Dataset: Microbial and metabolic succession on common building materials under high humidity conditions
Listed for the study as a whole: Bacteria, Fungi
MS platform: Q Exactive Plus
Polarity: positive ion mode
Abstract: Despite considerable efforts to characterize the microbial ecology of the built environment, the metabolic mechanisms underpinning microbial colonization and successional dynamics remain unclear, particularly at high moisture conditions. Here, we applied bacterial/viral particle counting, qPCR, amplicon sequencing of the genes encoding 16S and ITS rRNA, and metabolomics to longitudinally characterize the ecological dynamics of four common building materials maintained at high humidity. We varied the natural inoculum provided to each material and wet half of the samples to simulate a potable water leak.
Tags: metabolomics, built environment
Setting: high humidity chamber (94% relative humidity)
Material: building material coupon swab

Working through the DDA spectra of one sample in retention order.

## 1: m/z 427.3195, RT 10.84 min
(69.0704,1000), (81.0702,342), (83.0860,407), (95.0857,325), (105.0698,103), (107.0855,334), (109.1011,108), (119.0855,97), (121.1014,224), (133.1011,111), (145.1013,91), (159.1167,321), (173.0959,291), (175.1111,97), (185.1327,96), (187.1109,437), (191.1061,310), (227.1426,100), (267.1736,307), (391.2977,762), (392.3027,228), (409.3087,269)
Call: Ion formula C28H43O3+; adduct and structure open.
Fragment ions: m/z 69.0704 C5H9+ | m/z 81.0702 C6H9+ | m/z 83.0860 C6H11+ | m/z 95.0857 C7H11+ | m/z 105.0698 C8H9+ | m/z 107.0855 C8H11+ | m/z 109.1011 C8H13+ | m/z 119.0855 C9H11+ | m/z 121.1014 C9H13+ | m/z 133.1011 C10H13+ | m/z 145.1013 C11H13+ | m/z 159.1167 C12H15+ | m/z 173.0959 C12H13O+ | m/z 175.1111 C12H15O+ | m/z 185.1327 C14H17+ | m/z 187.1109 C13H15O+ | m/z 191.1061 C12H15O2+ | m/z 227.1426 C16H19O+ | m/z 267.1736 C19H23O+ | m/z 391.2977 C28H39O+ | m/z 409.3087 C28H41O2+

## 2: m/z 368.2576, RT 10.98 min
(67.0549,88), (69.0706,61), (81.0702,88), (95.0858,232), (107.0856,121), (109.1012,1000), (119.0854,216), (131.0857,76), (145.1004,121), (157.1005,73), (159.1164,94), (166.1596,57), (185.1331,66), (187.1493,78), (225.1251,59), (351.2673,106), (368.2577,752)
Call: Tentative composition C24H34NO2+.
Fragment ions: m/z 67.0549 C5H7+ | m/z 69.0706 C5H9+ | m/z 81.0702 C6H9+ | m/z 95.0858 C7H11+ | m/z 107.0856 C8H11+ | m/z 109.1012 C8H13+ | m/z 119.0854 C9H11+ | m/z 131.0857 C10H11+ | m/z 145.1004 C11H13+ | m/z 157.1005 C12H13+ | m/z 159.1164 C12H15+ | m/z 166.1596 C11H20N+ | m/z 185.1331 C14H17+ | m/z 368.2577 C24H34NO2+ precursor

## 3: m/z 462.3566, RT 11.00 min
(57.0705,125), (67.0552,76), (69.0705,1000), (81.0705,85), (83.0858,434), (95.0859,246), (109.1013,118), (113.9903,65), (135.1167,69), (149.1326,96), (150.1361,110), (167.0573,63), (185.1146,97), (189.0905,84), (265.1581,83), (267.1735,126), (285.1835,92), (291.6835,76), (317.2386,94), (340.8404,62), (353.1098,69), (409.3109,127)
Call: Likely formula C28H44O4 ([M+NH4]+, ion C28H48NO4+).
Ranked candidates for C28H44O4 [M+NH4]+: 3beta,5alpha,9alpha-trihydroxyergosta-7,22-dien-6-one, CC(C)C(C)C=CC(C)C1CCC2C3=CC(=O)C4(O)CC(O)CCC4(C)C3(O)CCC21C: 0.18 | CC(C)C(C)C=CC(C)C1CCC2C1(C)CCC1C23OOC2(C=C3O)CC(O)CCC12C: 0.03 | not listed: 0.79
Fragment ions: m/z 57.0705 C4H9+ | m/z 69.0705 C5H9+ | m/z 81.0705 C6H9+ | m/z 83.0858 C6H11+ | m/z 95.0859 C7H11+ | m/z 109.1013 C8H13+ | m/z 135.1167 C10H15+ | m/z 149.1326 C11H17+ | m/z 189.0905 C12H13O2+ | m/z 409.3109 C28H41O2+

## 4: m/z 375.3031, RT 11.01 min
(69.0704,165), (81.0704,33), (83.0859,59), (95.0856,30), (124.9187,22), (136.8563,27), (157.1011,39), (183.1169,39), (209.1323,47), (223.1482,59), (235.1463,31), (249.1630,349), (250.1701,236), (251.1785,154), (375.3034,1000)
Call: Ion formula C28H39+; adduct and structure open.
Fragment ions: m/z 69.0704 C5H9+ | m/z 81.0704 C6H9+ | m/z 83.0859 C6H11+ | m/z 95.0856 C7H11+ | m/z 157.1011 C12H13+ | m/z 183.1169 C14H15+ | m/z 209.1323 C16H17+ | m/z 223.1482 C17H19+ | m/z 249.1630 C19H21+ | m/z 250.1701 C19H22+• | m/z 251.1785 C19H23+ | m/z 375.3034 C28H39+ precursor

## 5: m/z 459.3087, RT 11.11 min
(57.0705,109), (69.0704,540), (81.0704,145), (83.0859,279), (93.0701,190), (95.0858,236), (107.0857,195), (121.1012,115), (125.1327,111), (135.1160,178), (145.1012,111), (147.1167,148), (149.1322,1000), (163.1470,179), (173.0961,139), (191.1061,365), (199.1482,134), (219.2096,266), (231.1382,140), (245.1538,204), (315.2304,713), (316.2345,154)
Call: Ion formula C28H43O5+; adduct and structure open. Likely class: Prenol lipids.
Fragment ions: m/z 57.0705 C4H9+ | m/z 69.0704 C5H9+ | m/z 81.0704 C6H9+ | m/z 83.0859 C6H11+ | m/z 93.0701 C7H9+ | m/z 95.0858 C7H11+ | m/z 107.0857 C8H11+ | m/z 121.1012 C9H13+ | m/z 125.1327 C9H17+ | m/z 135.1160 C10H15+ | m/z 145.1012 C11H13+ | m/z 147.1167 C11H15+ | m/z 149.1322 C11H17+ | m/z 173.0961 C12H13O+ | m/z 191.1061 C12H15O2+ | m/z 199.1482 C15H19+ | m/z 219.2096 C16H27+ | m/z 231.1382 C15H19O2+ | m/z 245.1538 C16H21O2+ | m/z 315.2304 C21H31O2+

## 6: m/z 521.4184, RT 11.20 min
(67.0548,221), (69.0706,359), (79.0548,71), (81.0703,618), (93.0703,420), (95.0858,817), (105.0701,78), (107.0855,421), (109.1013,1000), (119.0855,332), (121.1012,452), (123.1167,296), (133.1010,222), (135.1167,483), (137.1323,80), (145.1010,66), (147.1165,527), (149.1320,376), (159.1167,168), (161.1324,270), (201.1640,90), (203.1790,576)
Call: Likely formula C32H56O5 ([M+H]+, ion C32H57O5+).
Fragment ions: m/z 67.0548 C5H7+ | m/z 69.0706 C5H9+ | m/z 79.0548 C6H7+ | m/z 81.0703 C6H9+ | m/z 93.0703 C7H9+ | m/z 95.0858 C7H11+ | m/z 105.0701 C8H9+ | m/z 107.0855 C8H11+ | m/z 109.1013 C8H13+ | m/z 119.0855 C9H11+ | m/z 121.1012 C9H13+ | m/z 123.1167 C9H15+ | m/z 133.1010 C10H13+ | m/z 135.1167 C10H15+ | m/z 137.1323 C10H17+ | m/z 145.1010 C11H13+ | m/z 147.1165 C11H15+ | m/z 149.1320 C11H17+ | m/z 159.1167 C12H15+ | m/z 161.1324 C12H17+ | m/z 201.1640 C15H21+ | m/z 203.1790 C15H23+

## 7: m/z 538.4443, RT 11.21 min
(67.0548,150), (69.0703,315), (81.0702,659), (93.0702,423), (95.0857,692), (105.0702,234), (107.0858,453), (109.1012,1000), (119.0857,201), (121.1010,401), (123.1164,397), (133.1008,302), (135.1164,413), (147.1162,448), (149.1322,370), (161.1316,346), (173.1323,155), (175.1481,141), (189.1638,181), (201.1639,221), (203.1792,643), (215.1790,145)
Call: Likely formula C32H56O5 ([M+NH4]+, ion C32H60NO5+). Likely class: Prenol lipids.
Fragment ions: m/z 67.0548 C5H7+ | m/z 69.0703 C5H9+ | m/z 81.0702 C6H9+ | m/z 93.0702 C7H9+ | m/z 95.0857 C7H11+ | m/z 105.0702 C8H9+ | m/z 107.0858 C8H11+ | m/z 109.1012 C8H13+ | m/z 119.0857 C9H11+ | m/z 121.1010 C9H13+ | m/z 123.1164 C9H15+ | m/z 133.1008 C10H13+ | m/z 135.1164 C10H15+ | m/z 147.1162 C11H15+ | m/z 149.1322 C11H17+ | m/z 161.1316 C12H17+ | m/z 173.1323 C13H17+ | m/z 175.1481 C13H19+ | m/z 189.1638 C14H21+ | m/z 201.1639 C15H21+ | m/z 203.1792 C15H23+ | m/z 215.1790 C16H23+

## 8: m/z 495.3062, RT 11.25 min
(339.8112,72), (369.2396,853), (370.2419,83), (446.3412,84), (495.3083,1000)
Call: Ion formula C29H44NaO5+; adduct and structure open. This ion alone may not settle the call.
Fragment ions: m/z 369.2396 C22H34NaO3+ | m/z 495.3083 C29H44NaO5+ precursor

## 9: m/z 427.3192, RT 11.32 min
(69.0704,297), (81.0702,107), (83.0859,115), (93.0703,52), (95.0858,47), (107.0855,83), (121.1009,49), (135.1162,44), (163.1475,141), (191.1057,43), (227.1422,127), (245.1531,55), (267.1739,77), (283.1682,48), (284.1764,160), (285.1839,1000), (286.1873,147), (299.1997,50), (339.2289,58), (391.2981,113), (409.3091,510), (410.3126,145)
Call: Ion formula C28H43O3+; adduct and structure open. Likely class: Steroids and steroid derivatives.
Fragment ions: m/z 69.0704 C5H9+ | m/z 81.0702 C6H9+ | m/z 83.0859 C6H11+ | m/z 93.0703 C7H9+ | m/z 95.0858 C7H11+ | m/z 107.0855 C8H11+ | m/z 121.1009 C9H13+ | m/z 135.1162 C10H15+ | m/z 163.1475 C12H19+ | m/z 191.1057 C12H15O2+ | m/z 227.1422 C16H19O+ | m/z 245.1531 C16H21O2+ | m/z 267.1739 C19H23O+ | m/z 283.1682 C19H23O2+ | m/z 284.1764 C19H24O2+• | m/z 285.1839 C19H25O2+ | m/z 299.1997 C20H27O2+ | m/z 391.2981 C28H39O+ | m/z 409.3091 C28H41O2+

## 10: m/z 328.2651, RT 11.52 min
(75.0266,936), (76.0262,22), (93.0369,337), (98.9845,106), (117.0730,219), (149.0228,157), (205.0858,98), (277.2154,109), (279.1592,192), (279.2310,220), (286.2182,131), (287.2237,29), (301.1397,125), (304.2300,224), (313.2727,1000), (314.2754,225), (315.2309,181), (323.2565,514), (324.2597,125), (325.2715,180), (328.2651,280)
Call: Unknown.

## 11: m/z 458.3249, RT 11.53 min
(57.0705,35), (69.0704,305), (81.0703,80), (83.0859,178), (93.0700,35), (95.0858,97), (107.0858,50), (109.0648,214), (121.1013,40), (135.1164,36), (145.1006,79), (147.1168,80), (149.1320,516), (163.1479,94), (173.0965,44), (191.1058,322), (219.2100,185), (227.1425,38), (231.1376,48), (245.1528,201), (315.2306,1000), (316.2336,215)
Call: Ion formula C28H44NO4+; adduct and structure open. Likely class: Prenol lipids.
Fragment ions: m/z 69.0704 C5H9+ | m/z 81.0703 C6H9+ | m/z 83.0859 C6H11+ | m/z 95.0858 C7H11+ | m/z 107.0858 C8H11+ | m/z 109.0648 C7H9O+ | m/z 121.1013 C9H13+ | m/z 145.1006 C11H13+ | m/z 147.1168 C11H15+ | m/z 149.1320 C11H17+ | m/z 163.1479 C12H19+ | m/z 173.0965 C12H13O+ | m/z 191.1058 C12H15O2+ | m/z 219.2100 C16H27+ | m/z 231.1376 C15H19O2+ | m/z 245.1528 C16H21O2+ | m/z 315.2306 C21H31O2+

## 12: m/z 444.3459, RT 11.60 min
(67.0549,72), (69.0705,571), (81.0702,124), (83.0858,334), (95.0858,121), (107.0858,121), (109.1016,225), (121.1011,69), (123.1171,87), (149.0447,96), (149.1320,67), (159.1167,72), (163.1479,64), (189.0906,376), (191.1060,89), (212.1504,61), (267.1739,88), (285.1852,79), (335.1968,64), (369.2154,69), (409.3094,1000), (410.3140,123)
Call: Likely formula C28H42O3 ([M+NH4]+, ion C28H46NO3+).
Ranked candidates for C28H42O3 [M+NH4]+: (14alpha,22e)-14-hydroxyergosta-7,22-diene-3,6-dione, CC(C)C(C)C=CC(C)C1CCC2(O)C3=CC(=O)C4CC(=O)CCC4(C)C3CCC12C: 0.10 | not listed: 0.90
Fragment ions: m/z 67.0549 C5H7+ | m/z 69.0705 C5H9+ | m/z 81.0702 C6H9+ | m/z 83.0858 C6H11+ | m/z 95.0858 C7H11+ | m/z 107.0858 C8H11+ | m/z 109.1016 C8H13+ | m/z 121.1011 C9H13+ | m/z 123.1171 C9H15+ | m/z 149.1320 C11H17+ | m/z 159.1167 C12H15+ | m/z 163.1479 C12H19+ | m/z 189.0906 C12H13O2+ | m/z 191.1060 C12H15O2+ | m/z 285.1852 C19H25O2+ | m/z 409.3094 C28H41O2+
